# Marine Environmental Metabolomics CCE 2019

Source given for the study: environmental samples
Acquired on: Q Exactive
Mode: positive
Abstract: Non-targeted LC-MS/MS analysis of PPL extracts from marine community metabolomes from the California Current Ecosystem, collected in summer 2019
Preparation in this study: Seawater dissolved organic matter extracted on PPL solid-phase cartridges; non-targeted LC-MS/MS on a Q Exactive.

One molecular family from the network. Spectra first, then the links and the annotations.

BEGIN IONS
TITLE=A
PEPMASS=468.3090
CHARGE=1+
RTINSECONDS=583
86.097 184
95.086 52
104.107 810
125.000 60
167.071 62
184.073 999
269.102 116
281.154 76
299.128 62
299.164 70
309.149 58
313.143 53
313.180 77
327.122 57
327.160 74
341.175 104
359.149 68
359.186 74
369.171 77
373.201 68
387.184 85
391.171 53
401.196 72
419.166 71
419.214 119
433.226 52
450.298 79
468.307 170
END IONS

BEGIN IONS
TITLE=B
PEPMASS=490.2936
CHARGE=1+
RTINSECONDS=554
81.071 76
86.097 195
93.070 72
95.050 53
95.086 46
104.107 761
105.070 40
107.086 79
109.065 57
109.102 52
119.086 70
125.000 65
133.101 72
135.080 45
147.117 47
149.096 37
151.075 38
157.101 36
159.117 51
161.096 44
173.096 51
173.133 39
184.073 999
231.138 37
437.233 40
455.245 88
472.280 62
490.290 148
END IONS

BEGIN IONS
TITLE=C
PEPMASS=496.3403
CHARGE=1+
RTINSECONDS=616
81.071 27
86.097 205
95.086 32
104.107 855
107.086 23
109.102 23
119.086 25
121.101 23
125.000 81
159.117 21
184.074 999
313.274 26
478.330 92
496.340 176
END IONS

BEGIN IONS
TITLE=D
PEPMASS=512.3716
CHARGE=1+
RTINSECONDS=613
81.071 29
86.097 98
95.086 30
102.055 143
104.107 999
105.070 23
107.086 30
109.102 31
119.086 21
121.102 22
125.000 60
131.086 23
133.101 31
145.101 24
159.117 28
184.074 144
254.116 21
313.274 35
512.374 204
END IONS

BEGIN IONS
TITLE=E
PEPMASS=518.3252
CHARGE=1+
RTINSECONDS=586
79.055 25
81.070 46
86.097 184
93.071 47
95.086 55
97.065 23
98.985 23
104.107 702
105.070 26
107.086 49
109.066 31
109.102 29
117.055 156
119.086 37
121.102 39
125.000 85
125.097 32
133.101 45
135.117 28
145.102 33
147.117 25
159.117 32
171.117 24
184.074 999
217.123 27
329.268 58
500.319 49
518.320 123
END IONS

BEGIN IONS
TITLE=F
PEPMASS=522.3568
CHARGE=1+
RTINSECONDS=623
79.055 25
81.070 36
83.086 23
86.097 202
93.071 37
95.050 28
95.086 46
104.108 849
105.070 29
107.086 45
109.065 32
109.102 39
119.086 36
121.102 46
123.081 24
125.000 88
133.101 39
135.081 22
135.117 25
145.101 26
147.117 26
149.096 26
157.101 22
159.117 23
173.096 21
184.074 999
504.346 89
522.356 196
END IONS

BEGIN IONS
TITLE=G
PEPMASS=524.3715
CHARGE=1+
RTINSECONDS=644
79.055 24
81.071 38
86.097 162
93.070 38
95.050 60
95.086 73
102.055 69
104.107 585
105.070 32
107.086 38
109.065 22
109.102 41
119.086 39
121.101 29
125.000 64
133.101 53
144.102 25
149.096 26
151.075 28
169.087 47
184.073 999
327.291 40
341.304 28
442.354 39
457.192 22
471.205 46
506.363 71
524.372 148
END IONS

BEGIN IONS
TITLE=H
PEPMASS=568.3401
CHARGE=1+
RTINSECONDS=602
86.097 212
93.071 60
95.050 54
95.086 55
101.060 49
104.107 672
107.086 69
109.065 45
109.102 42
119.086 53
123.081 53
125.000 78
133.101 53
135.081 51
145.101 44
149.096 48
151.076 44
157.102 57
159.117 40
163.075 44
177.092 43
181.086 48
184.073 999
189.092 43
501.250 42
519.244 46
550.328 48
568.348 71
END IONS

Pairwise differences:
F vs C: delta m/z 26.016, +C2H2
F vs E: delta m/z 4.032, +H4
F vs B: delta m/z 32.063, +C2H8
G vs F: delta m/z 2.015, +H2
H vs C: delta m/z 72.000, +C6
D vs C: delta m/z 16.031, +CH4
C vs A: delta m/z 28.031, +C2H4

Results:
F: LPC 18:1, C26H52NO7P, [M+H]+; lysophosphatidylcholine by its class-specific fragments. Double-bond position and branching are not determined.
C: Level 3: LPC 16:0 | C24H50NO7P | [M+H]+.
E: [M+H]+ of LPC 18:3, C26H48NO7P (rule-based lipid annotation). The chain is known only by its carbons and double bonds.
B: Lipid: LPC 16:3 (C24H44NO7P, [M+H]+).
G: lysophosphatidylcholine; LPC 18:0; C26H54NO7P; [M+H]+. Branching and the place of the chain on the backbone are not determined.
H: Fragments are those of a lysophosphatidylcholine. Mass fits LPC 22:6, C30H50NO7P, as [M+H]+. The chain is known only by its carbons and double bonds.
D: C25H55NO7P+; most likely C25H54NO7P as [M+H]+. No structure assigned. Class: Glycerophospholipids.
A: LPC 14:0, C22H46NO7P, [M+H]+; lysophosphatidylcholine by its class-specific fragments. Branching and the place of the chain on the backbone are not determined.
